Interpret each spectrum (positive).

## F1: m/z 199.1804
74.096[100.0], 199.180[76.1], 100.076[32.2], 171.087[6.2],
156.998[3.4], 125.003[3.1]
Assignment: Ion C11H23N2O+, likely [M+H]+ of C11H22N2O; structure open. Likely class: Organic carbonic acids and derivatives. Estimated probability 0.98. RT = 1146 s.
Chance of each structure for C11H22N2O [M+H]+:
- 3-cyclohexyl-1,1-diethylurea, CCN(CC)C(=O)NC1CCCCC1, p=18%
- 3-(cyclopentylmethyl)-1,1-diethylurea, CCN(CC)C(=O)NCC1CCCC1, p=4%
- none of these, p=78%
Peaks:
- 199.180 = C11H23N2O+ (precursor)
- 100.076 = C5H10NO+
- 74.096 = C4H12N+

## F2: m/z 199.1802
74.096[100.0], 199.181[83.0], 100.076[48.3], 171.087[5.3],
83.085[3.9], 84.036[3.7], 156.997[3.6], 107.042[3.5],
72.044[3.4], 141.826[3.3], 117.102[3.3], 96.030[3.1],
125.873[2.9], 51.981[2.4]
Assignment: Ion C11H23N2O+, likely [M+H]+ of C11H22N2O; structure open. Likely class: Organic carbonic acids and derivatives. Estimated probability 0.94. RT = 1165 s.
Chance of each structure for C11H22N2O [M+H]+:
- 3-cyclohexyl-1,1-diethylurea, CCN(CC)C(=O)NC1CCCCC1, p=20%
- none of these, p=80%
Peaks:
- 199.181 = C11H23N2O+ (precursor)
- 100.076 = C5H10NO+
- 74.096 = C4H12N+

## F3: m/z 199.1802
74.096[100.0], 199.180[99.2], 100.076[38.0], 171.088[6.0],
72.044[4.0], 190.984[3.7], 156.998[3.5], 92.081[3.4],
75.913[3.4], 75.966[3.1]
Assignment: Ion C11H23N2O+, likely [M+H]+ of C11H22N2O; structure open. Likely class: Organic carbonic acids and derivatives. Estimated probability 0.98. RT = 1159 s.
Chance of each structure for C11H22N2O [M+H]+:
- 3-cyclohexyl-1,1-diethylurea, CCN(CC)C(=O)NC1CCCCC1, p=18%
- 3-(cyclopentylmethyl)-1,1-diethylurea, CCN(CC)C(=O)NCC1CCCC1, p=4%
- none of these, p=78%
Peaks:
- 199.180 = C11H23N2O+ (precursor)
- 100.076 = C5H10NO+
- 74.096 = C4H12N+

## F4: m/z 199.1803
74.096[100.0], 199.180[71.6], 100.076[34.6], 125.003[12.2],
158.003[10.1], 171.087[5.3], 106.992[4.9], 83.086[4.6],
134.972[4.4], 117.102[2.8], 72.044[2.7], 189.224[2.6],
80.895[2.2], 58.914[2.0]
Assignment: Ion C11H23N2O+, likely [M+H]+ of C11H22N2O; structure open. Likely class: Organic carbonic acids and derivatives. Estimated probability 0.94. RT = 1096 s.
Chance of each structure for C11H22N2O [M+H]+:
- 3-cyclohexyl-1,1-diethylurea, CCN(CC)C(=O)NC1CCCCC1, p=45%
- none of these, p=55%
Peaks:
- 199.180 = C11H23N2O+ (precursor)
- 100.076 = C5H10NO+
- 83.086 = C6H11+
- 74.096 = C4H12N+

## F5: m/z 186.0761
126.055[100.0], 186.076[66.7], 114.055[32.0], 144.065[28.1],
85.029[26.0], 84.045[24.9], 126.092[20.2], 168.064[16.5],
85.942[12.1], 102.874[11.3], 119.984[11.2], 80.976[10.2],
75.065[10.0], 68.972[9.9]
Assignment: Ion formula C8H12NO4+; adduct and structure open. Estimated probability 1.00. RT = 1147 s.
Chance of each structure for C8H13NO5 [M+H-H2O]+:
- CC1=NC2C(O1)OC(CO)C(O)C2O, p=11%
- 2-Acetamidoglucal, CC(=O)NC1=COC(CO)C(O)C1O, p=4%
- CC(=O)NC1C2OCC(O2)C(O)C1O, p=4%
- none of these, p=81%
Peaks:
- 186.076 = C8H12NO4+ (precursor)
- 144.065 = C6H10NO3+
- 126.055 = C6H8NO2+
- 114.055 = C5H8NO2+
- 85.029 = C4H5O2+
- 84.045 = C4H6NO+

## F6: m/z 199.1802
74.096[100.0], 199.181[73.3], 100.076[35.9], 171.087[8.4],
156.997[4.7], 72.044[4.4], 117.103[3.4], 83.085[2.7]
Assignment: Ion C11H23N2O+, likely [M+H]+ of C11H22N2O; structure open. Likely class: Organic carbonic acids and derivatives. Estimated probability 0.98. RT = 1191 s.
Chance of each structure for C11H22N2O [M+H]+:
- 3-cyclohexyl-1,1-diethylurea, CCN(CC)C(=O)NC1CCCCC1, p=18%
- 3-(cyclopentylmethyl)-1,1-diethylurea, CCN(CC)C(=O)NCC1CCCC1, p=4%
- none of these, p=78%
Peaks:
- 199.181 = C11H23N2O+ (precursor)
- 100.076 = C5H10NO+
- 74.096 = C4H12N+
- 72.044 = C3H6NO+

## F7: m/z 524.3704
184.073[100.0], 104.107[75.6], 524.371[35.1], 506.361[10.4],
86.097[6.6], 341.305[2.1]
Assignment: lysophosphatidylcholine; LPC 18:0; C26H54NO7P; [M+H]+. RT = 1053 s.
Peaks:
- 524.371 = C26H55NO7P+ (precursor)
- 506.361 = C26H53NO6P+
- 184.073 = C5H15NO4P+
- 104.107 = C5H14NO+
- 86.097 = C5H12N+

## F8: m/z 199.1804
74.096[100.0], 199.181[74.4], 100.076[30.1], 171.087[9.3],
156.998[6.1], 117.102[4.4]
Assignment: Ion C11H23N2O+, likely [M+H]+ of C11H22N2O; structure open. Likely class: Organic carbonic acids and derivatives. Estimated probability 0.98. RT = 1184 s.
Chance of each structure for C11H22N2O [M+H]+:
- 3-cyclohexyl-1,1-diethylurea, CCN(CC)C(=O)NC1CCCCC1, p=18%
- 3-(cyclopentylmethyl)-1,1-diethylurea, CCN(CC)C(=O)NCC1CCCC1, p=4%
- none of these, p=78%
Peaks:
- 199.181 = C11H23N2O+ (precursor)
- 117.102 = C5H13N2O+
- 100.076 = C5H10NO+
- 74.096 = C4H12N+

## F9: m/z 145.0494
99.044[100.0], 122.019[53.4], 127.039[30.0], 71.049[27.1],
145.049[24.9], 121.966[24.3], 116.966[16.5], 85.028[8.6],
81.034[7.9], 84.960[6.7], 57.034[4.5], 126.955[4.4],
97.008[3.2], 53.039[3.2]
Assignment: Ion formula C6H9O4+; adduct and structure open. Estimated probability 1.00. RT = 1160 s.
Peaks:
- 145.049 = C6H9O4+ (precursor)
- 127.039 = C6H7O3+
- 99.044 = C5H7O2+
- 85.028 = C4H5O2+
- 81.034 = C5H5O+
- 71.049 = C4H7O+
- 57.034 = C3H5O+

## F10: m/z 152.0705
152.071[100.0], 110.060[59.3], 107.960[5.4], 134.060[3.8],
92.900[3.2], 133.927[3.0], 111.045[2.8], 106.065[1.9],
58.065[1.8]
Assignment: Ion formula C8H10NO2+; adduct and structure open. Estimated probability 1.00. RT = 1140 s.
Peaks:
- 152.071 = C8H10NO2+ (precursor)
- 134.060 = C8H8NO+
- 111.045 = C6H7O2+
- 110.060 = C6H8NO+

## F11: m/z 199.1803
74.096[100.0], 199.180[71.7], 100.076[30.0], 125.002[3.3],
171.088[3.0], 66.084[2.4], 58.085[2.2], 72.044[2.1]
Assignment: Ion C11H23N2O+, likely [M+H]+ of C11H22N2O; structure open. Likely class: Organic carbonic acids and derivatives. Estimated probability 0.98. RT = 1118 s.
Chance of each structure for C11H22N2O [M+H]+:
- 3-cyclohexyl-1,1-diethylurea, CCN(CC)C(=O)NC1CCCCC1, p=18%
- 3-(cyclopentylmethyl)-1,1-diethylurea, CCN(CC)C(=O)NCC1CCCC1, p=4%
- none of these, p=78%
Peaks:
- 199.180 = C11H23N2O+ (precursor)
- 100.076 = C5H10NO+
- 74.096 = C4H12N+

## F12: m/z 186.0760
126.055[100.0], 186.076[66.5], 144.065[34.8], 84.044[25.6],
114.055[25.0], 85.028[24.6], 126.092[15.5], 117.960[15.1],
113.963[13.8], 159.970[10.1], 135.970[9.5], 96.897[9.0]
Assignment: Ion formula C8H12NO4+; adduct and structure open. Estimated probability 1.00. RT = 1098 s.
Chance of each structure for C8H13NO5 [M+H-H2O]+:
- CC1=NC2C(O1)OC(CO)C(O)C2O, p=11%
- 2-Acetamidoglucal, CC(=O)NC1=COC(CO)C(O)C1O, p=4%
- CC(=O)NC1C2OCC(O2)C(O)C1O, p=4%
- none of these, p=81%
Peaks:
- 186.076 = C8H12NO4+ (precursor)
- 144.065 = C6H10NO3+
- 126.055 = C6H8NO2+
- 114.055 = C5H8NO2+
- 85.028 = C4H5O2+
- 84.044 = C4H6NO+

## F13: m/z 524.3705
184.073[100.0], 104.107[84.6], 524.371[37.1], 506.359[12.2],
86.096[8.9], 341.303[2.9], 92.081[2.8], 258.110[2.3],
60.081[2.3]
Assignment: [M+H]+ of LPC 18:0, C26H54NO7P (rule-based lipid annotation). RT = 1072 s.
Peaks:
- 524.371 = C26H55NO7P+ (precursor)
- 506.359 = C26H53NO6P+
- 184.073 = C5H15NO4P+
- 104.107 = C5H14NO+
- 86.096 = C5H12N+

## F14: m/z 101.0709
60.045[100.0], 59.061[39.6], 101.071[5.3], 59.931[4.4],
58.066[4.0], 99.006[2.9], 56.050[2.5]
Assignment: Ion formula C4H9N2O+; adduct and structure open. Estimated probability 1.00. RT = 1054 s.
Peaks:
- 101.071 = C4H9N2O+ (precursor)
- 60.045 = C2H6NO+
- 59.061 = C2H7N2+
- 58.066 = C3H8N+

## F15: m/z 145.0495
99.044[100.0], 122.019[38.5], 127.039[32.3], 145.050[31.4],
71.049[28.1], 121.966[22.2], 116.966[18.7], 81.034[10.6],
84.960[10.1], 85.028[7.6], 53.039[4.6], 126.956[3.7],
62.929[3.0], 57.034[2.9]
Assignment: Ion formula C6H9O4+; adduct and structure open. Estimated probability 1.00. RT = 1172 s.
Peaks:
- 145.050 = C6H9O4+ (precursor)
- 127.039 = C6H7O3+
- 99.044 = C5H7O2+
- 85.028 = C4H5O2+
- 81.034 = C5H5O+
- 71.049 = C4H7O+
- 53.039 = C4H5+

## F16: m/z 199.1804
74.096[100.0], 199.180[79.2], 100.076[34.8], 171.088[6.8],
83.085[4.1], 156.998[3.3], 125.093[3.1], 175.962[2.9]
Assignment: Ion C11H23N2O+, likely [M+H]+ of C11H22N2O; structure open. Likely class: Organic carbonic acids and derivatives. Estimated probability 0.98. RT = 1140 s.
Chance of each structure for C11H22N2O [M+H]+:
- 3-cyclohexyl-1,1-diethylurea, CCN(CC)C(=O)NC1CCCCC1, p=18%
- 3-(cyclopentylmethyl)-1,1-diethylurea, CCN(CC)C(=O)NCC1CCCC1, p=4%
- none of these, p=78%
Peaks:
- 199.180 = C11H23N2O+ (precursor)
- 100.076 = C5H10NO+
- 83.085 = C6H11+
- 74.096 = C4H12N+

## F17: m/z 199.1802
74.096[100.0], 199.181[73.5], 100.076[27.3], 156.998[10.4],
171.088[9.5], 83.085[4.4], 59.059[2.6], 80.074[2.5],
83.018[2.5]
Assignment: Ion C11H23N2O+, likely [M+H]+ of C11H22N2O; structure open. Estimated probability 0.98. RT = 1172 s.
Chance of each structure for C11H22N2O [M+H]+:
- 3-cyclohexyl-1,1-diethylurea, CCN(CC)C(=O)NC1CCCCC1, p=18%
- 3-(cyclopentylmethyl)-1,1-diethylurea, CCN(CC)C(=O)NCC1CCCC1, p=4%
- none of these, p=78%
Peaks:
- 199.181 = C11H23N2O+ (precursor)
- 100.076 = C5H10NO+
- 83.085 = C6H11+
- 74.096 = C4H12N+

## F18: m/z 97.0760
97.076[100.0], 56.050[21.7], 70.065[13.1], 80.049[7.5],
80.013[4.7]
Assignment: Ion formula C5H9N2+; adduct and structure open. Estimated probability 1.00. RT = 1064 s.
Peaks:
- 97.076 = C5H9N2+ (precursor)
- 80.049 = C5H6N+
- 70.065 = C4H8N+
- 56.050 = C3H6N+

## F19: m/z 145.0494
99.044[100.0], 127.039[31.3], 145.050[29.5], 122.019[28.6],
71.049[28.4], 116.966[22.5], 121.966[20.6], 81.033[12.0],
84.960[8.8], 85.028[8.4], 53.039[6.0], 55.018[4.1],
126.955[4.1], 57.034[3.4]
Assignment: Ion formula C6H9O4+; adduct and structure open. Estimated probability 1.00. RT = 1185 s.
Peaks:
- 145.050 = C6H9O4+ (precursor)
- 127.039 = C6H7O3+
- 99.044 = C5H7O2+
- 85.028 = C4H5O2+
- 81.033 = C5H5O+
- 71.049 = C4H7O+
- 55.018 = C3H3O+
- 53.039 = C4H5+

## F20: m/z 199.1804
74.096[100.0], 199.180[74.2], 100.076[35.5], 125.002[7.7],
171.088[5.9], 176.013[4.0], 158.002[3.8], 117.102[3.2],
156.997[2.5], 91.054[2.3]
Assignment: Ion C11H23N2O+, likely [M+H]+ of C11H22N2O; structure open. Likely class: Organic carbonic acids and derivatives. Estimated probability 0.98. RT = 1110 s.
Chance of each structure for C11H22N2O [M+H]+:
- 3-cyclohexyl-1,1-diethylurea, CCN(CC)C(=O)NC1CCCCC1, p=18%
- 3-(cyclopentylmethyl)-1,1-diethylurea, CCN(CC)C(=O)NCC1CCCC1, p=4%
- none of these, p=78%
Peaks:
- 199.180 = C11H23N2O+ (precursor)
- 100.076 = C5H10NO+
- 74.096 = C4H12N+

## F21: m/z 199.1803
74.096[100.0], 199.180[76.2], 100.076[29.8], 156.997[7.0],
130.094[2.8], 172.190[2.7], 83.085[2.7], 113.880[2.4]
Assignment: Ion C11H23N2O+, likely [M+H]+ of C11H22N2O; structure open. Likely class: Organic carbonic acids and derivatives. Estimated probability 0.94. RT = 1133 s.
Chance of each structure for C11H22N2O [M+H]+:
- 3-cyclohexyl-1,1-diethylurea, CCN(CC)C(=O)NC1CCCCC1, p=20%
- none of these, p=80%
Peaks:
- 199.180 = C11H23N2O+ (precursor)
- 100.076 = C5H10NO+
- 74.096 = C4H12N+

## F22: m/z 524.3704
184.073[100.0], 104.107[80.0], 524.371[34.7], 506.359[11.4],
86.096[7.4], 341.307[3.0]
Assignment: [M+H]+ of LPC 18:0, C26H54NO7P (rule-based lipid annotation). The spectrum gives chain length, not branching or attachment site. RT = 1059 s.
Peaks:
- 524.371 = C26H55NO7P+ (precursor)
- 506.359 = C26H53NO6P+
- 184.073 = C5H15NO4P+
- 104.107 = C5H14NO+
- 86.096 = C5H12N+

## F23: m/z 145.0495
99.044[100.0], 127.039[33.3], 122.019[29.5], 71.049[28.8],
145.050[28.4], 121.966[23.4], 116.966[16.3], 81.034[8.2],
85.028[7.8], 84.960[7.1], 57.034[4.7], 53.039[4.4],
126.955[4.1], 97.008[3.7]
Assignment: Ion formula C6H9O4+; adduct and structure open. Estimated probability 1.00. RT = 1179 s.
Peaks:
- 145.050 = C6H9O4+ (precursor)
- 127.039 = C6H7O3+
- 99.044 = C5H7O2+
- 85.028 = C4H5O2+
- 81.034 = C5H5O+
- 71.049 = C4H7O+
- 57.034 = C3H5O+
- 53.039 = C4H5+

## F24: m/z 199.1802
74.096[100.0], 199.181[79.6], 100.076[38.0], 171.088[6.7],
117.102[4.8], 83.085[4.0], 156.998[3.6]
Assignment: Ion C11H23N2O+, likely [M+H]+ of C11H22N2O; structure open. Likely class: Organic carbonic acids and derivatives. Estimated probability 0.98. RT = 1178 s.
Chance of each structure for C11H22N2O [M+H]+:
- 3-cyclohexyl-1,1-diethylurea, CCN(CC)C(=O)NC1CCCCC1, p=18%
- 3-(cyclopentylmethyl)-1,1-diethylurea, CCN(CC)C(=O)NCC1CCCC1, p=4%
- none of these, p=78%
Peaks:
- 199.181 = C11H23N2O+ (precursor)
- 117.102 = C5H13N2O+
- 100.076 = C5H10NO+
- 74.096 = C4H12N+

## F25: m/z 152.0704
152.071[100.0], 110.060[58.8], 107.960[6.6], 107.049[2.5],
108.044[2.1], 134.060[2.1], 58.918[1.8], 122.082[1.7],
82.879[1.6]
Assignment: Ion formula C8H10NO2+; adduct and structure open. Estimated probability 1.00. RT = 1185 s.
Peaks:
- 152.071 = C8H10NO2+ (precursor)
- 110.060 = C6H8NO+
- 107.049 = C7H7O+

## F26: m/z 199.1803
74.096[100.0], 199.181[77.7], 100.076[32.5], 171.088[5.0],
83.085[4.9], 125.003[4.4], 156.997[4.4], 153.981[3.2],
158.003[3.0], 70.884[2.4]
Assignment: Ion C11H23N2O+, likely [M+H]+ of C11H22N2O; structure open. Likely class: Organic carbonic acids and derivatives. Estimated probability 0.98. RT = 1126 s.
Chance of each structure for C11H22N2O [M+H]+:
- 3-cyclohexyl-1,1-diethylurea, CCN(CC)C(=O)NC1CCCCC1, p=18%
- 3-(cyclopentylmethyl)-1,1-diethylurea, CCN(CC)C(=O)NCC1CCCC1, p=4%
- none of these, p=78%
Peaks:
- 199.181 = C11H23N2O+ (precursor)
- 100.076 = C5H10NO+
- 83.085 = C6H11+
- 74.096 = C4H12N+

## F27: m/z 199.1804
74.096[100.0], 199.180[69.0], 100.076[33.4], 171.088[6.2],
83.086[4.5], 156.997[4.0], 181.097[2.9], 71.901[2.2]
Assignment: Ion C11H23N2O+, likely [M+H]+ of C11H22N2O; structure open. Likely class: Organic carbonic acids and derivatives. Estimated probability 0.98. RT = 1152 s.
Chance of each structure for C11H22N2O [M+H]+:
- 3-cyclohexyl-1,1-diethylurea, CCN(CC)C(=O)NC1CCCCC1, p=18%
- 3-(cyclopentylmethyl)-1,1-diethylurea, CCN(CC)C(=O)NCC1CCCC1, p=4%
- none of these, p=78%
Peaks:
- 199.180 = C11H23N2O+ (precursor)
- 100.076 = C5H10NO+
- 83.086 = C6H11+
- 74.096 = C4H12N+

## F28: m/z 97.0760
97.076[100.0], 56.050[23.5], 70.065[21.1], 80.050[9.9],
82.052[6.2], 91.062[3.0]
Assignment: Ion formula C5H9N2+; adduct and structure open. Estimated probability 1.00. RT = 1057 s.
Peaks:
- 97.076 = C5H9N2+ (precursor)
- 80.050 = C5H6N+
- 70.065 = C4H8N+
- 56.050 = C3H6N+

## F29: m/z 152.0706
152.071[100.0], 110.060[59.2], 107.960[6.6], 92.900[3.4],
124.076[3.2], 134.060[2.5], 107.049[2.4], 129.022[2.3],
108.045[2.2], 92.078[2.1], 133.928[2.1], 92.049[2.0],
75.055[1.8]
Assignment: Ion formula C8H10NO2+; adduct and structure open. Estimated probability 1.00. RT = 1147 s.
Peaks:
- 152.071 = C8H10NO2+ (precursor)
- 134.060 = C8H8NO+
- 124.076 = C7H10NO+
- 110.060 = C6H8NO+
- 107.049 = C7H7O+

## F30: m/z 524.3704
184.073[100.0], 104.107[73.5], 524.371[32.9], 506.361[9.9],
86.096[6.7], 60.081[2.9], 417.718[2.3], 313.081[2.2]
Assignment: lysophosphatidylcholine; LPC 18:0; C26H54NO7P; [M+H]+. The spectrum gives chain length, not branching or attachment site. RT = 1079 s.
Peaks:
- 524.371 = C26H55NO7P+ (precursor)
- 506.361 = C26H53NO6P+
- 184.073 = C5H15NO4P+
- 104.107 = C5H14NO+
- 86.096 = C5H12N+

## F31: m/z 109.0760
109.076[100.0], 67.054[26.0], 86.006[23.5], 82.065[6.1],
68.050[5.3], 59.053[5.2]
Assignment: Ion C6H9N2+, likely [M+H]+ of C6H8N2; structure open. Estimated probability 0.92. RT = 1051 s.
Chance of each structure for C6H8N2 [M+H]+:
- 2,6-dimethylpyrazine, Cc1cncc(C)n1, p=24%
- 1,4-dihydrodiazocine, C1=CCC=NNC=C1, p=16%
- 1,5-dihydropyrazolo[1,2-a]pyrazole, C1=CN2CC=CN2C1, p=5%
- none of these, p=55%
Peaks:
- 109.076 = C6H9N2+ (precursor)
- 82.065 = C5H8N+
- 68.050 = C4H6N+
- 67.054 = C5H7+

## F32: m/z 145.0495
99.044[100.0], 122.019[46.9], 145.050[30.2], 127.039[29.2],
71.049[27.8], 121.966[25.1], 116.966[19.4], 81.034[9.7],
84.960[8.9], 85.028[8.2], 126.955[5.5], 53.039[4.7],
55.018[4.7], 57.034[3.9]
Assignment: Ion formula C6H9O4+; adduct and structure open. Estimated probability 1.00. RT = 1166 s.
Peaks:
- 145.050 = C6H9O4+ (precursor)
- 127.039 = C6H7O3+
- 99.044 = C5H7O2+
- 85.028 = C4H5O2+
- 81.034 = C5H5O+
- 71.049 = C4H7O+
- 55.018 = C3H3O+
- 53.039 = C4H5+

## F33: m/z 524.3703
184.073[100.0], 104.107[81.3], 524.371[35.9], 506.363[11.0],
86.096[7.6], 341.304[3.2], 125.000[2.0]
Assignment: LPC 18:0, C26H54NO7P, [M+H]+; lysophosphatidylcholine by its class-specific fragments. The spectrum gives chain length, not branching or attachment site. RT = 1066 s.
Peaks:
- 524.371 = C26H55NO7P+ (precursor)
- 184.073 = C5H15NO4P+
- 104.107 = C5H14NO+
- 86.096 = C5H12N+

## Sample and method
Organism: Homo sapiens
Preparation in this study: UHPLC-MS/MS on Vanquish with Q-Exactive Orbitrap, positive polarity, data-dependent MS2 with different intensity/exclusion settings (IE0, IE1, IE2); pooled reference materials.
Sample: method: LC-MS/MS positive, data-dependent MS2 setting IE1; treatment: vegan diet; material: stool; extract: lyophilized
Title: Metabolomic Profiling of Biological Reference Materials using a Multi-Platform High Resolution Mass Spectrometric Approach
